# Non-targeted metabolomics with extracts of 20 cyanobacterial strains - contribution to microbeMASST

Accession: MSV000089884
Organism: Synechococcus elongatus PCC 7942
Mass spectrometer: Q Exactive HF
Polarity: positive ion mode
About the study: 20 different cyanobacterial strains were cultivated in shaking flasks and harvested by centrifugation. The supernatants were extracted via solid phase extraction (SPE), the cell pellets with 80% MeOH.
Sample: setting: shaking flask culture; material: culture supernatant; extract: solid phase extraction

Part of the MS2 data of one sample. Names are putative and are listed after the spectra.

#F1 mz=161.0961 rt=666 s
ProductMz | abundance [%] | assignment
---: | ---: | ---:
69.0340 | 1 | C4H5O+ (C7H8 lost)
81.0704 | 1 | C6H9+ (C5H4O lost)
91.0546 | 5 | C7H7+ (C4H6O lost)
93.0703 | 1 | C7H9+ (C4H4O lost)
105.0702 | 23 | C8H9+ (C3H4O lost)
107.0490 | 1 | C7H7O+ (C4H6 lost)
119.0858 | 8 | C9H11+ (C2H2O lost)
121.0651 | 7 | C8H9O+ (C3H4 lost)
128.0619 | 1 | 
131.0857 | 2 | C10H11+ (CH2O lost)
133.0648 | 8 | C9H9O+ (C2H4 lost)
133.1013 | 24 | C10H13+ (CO lost)
143.0857 | 3 | C11H11+ (H2O lost)
146.0726 | 14 | C10H10O+•
161.0961 | 100 | precursor
#F2 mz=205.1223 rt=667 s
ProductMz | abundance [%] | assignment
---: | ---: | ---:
105.0699 | 7 | C8H9+
107.0859 | 7 | C8H11+ (C5H6O2 lost)
117.0699 | 6 | C9H9+ (C4H8O2 lost)
119.0858 | 19 | C9H11+ (C4H6O2 lost)
121.1015 | 5 | C9H13+ (C4H4O2 lost)
131.0856 | 11 | C10H11+ (C3H6O2 lost)
133.1012 | 5 | C10H13+ (C3H4O2 lost)
144.0935 | 12 | C11H12+•
145.1012 | 11 | C11H13+ (C2H4O2 lost)
159.1168 | 100 | C12H15+ (CH2O2 lost)
161.1323 | 9 | C12H17+ (CO2 lost)
172.0878 | 7 | 
177.1275 | 4 | C12H17O+ (CO lost)
187.1117 | 16 | C13H15O+ (H2O lost)
205.1223 | 25 | precursor
#F3 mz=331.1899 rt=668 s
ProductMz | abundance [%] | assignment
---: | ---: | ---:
55.0549 | 46 | C4H7+
81.0703 | 18 | C6H9+
83.0861 | 92 | C6H11+
95.0858 | 18 | C7H11+
107.0859 | 66 | C8H11+
125.0967 | 27 | C8H13O+
131.0854 | 23 | C10H11+
133.1011 | 19 | C10H13+
157.1014 | 24 | C12H13+
159.0800 | 26 | C11H11O+
161.0963 | 100 | C11H13O+
185.1321 | 62 | C14H17+
209.1338 | 25 | C16H17+
211.1486 | 40 | C16H19+
229.1223 | 18 | C15H17O2+
233.1525 | 27 | 
234.1616 | 23 | C15H22O2+•
271.1690 | 21 | C18H23O2+ (C2H4O2 lost)
#F4 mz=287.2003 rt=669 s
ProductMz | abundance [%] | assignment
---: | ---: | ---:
69.0705 | 30 | C5H9+
95.0858 | 20 | C7H11+
107.0855 | 17 | C8H11+
109.1013 | 25 | C8H13+
119.0857 | 18 | C9H11+
145.1012 | 18 | C11H13+
159.1164 | 21 | C12H15+
171.0804 | 34 | C12H11O+
171.1162 | 18 | 
173.1324 | 20 | C13H17+
185.1324 | 19 | C14H17+
188.1559 | 17 | C14H20+•
213.1273 | 62 | C15H17O+ (C4H10O lost)
217.1226 | 16 | C14H17O2+ (C5H10 lost)
227.1433 | 42 | C16H19O+ (C3H8O lost)
231.1382 | 19 | C15H19O2+ (C4H8 lost)
269.1889 | 19 | 
287.2008 | 100 | precursor
#F5 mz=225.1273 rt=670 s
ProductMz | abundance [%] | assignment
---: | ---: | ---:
67.0550 | 5 | C5H7+
71.0862 | 9 | C5H11+
81.0704 | 8 | C6H9+
95.0858 | 8 | C7H11+
99.0807 | 7 | C6H11O+
105.0702 | 11 | C8H9+
109.1015 | 6 | C8H13+
117.0702 | 5 | C9H9+
133.0649 | 9 | C9H9O+ (C7H8 lost)
169.1014 | 5 | C13H13+ (C3H4O lost)
182.1089 | 6 | C14H14+•
183.0805 | 5 | C13H11O+ (C3H6 lost)
192.0933 | 18 | C15H12+•
195.0805 | 19 | C14H11O+ (C2H6 lost)
197.1326 | 11 | C15H17+ (CO lost)
207.1167 | 27 | C16H15+ (H2O lost)
210.1039 | 49 | C15H14O+•
225.1273 | 100 | precursor
#F6 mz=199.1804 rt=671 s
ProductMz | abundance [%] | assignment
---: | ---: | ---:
55.0552 | 5 | C4H7+
69.0707 | 5 | C5H9+
72.0451 | 7 | C3H6NO+
74.0970 | 100 | C4H12N+
83.0861 | 6 | C6H11+
100.0760 | 32 | C5H10NO+ (C6H13N lost)
121.0285 | 9 | 
143.0854 | 7 | 
157.1011 | 16 | 
171.1166 | 8 | 
199.1803 | 25 | precursor
#F7 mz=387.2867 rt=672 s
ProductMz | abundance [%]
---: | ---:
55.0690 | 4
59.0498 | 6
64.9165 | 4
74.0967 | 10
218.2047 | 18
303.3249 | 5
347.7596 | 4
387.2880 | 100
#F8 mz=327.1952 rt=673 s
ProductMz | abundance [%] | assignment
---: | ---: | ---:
83.0497 | 37 | C5H7O+
93.0704 | 66 | C7H9+
105.0702 | 46 | C8H9+
107.0858 | 48 | C8H11+
119.0858 | 83 | C9H11+
121.0650 | 90 | C8H9O+
121.1014 | 38 | C9H13+
135.0804 | 51 | C9H11O+
137.0961 | 100 | C9H13O+
145.1012 | 59 | C11H13+
147.0805 | 57 | C10H11O+
149.0961 | 75 | C10H13O+
159.0805 | 90 | C11H11O+
173.0962 | 55 | C12H13O+
173.1325 | 32 | C13H17+
189.1273 | 35 | C13H17O+
197.1325 | 32 | C15H17+
225.1273 | 89 | C16H17O+

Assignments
F1 (161.0961): The ion is C11H13O+. May be an in-source fragment of F3.
F2 (205.1223): The ion is C13H17O2+. Possibly formed in the source.
F3 (331.1899): The ion is C20H27O4+. Estimated probability 0.96.
F4 (287.2003): Likely formula C19H26O2 ([M+H]+, ion C19H27O2+). Estimated probability 0.83.
Possible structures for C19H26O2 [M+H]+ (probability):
19-Nor-4-hydroxyabieta-8,11,13-trien-7-one, CC(C)c1ccc2c(c1)C(=O)CC1C(C)(O)CCCC21C (0.15)
something else (0.85)
F5 (225.1273): The ion is C16H17O+. Estimated probability 0.99.
F6 (199.1804): Likely formula C11H22N2O ([M+H]+, ion C11H23N2O+). Likely class: Organic carbonic acids and derivatives.
Possible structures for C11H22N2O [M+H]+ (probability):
3-cyclohexyl-1,1-diethylurea, CCN(CC)C(=O)NC1CCCCC1 (0.27)
something else (0.73)
F7 (387.2867): Not annotated.
F8 (327.1952): The ion is C21H27O3+. Estimated probability 0.99.
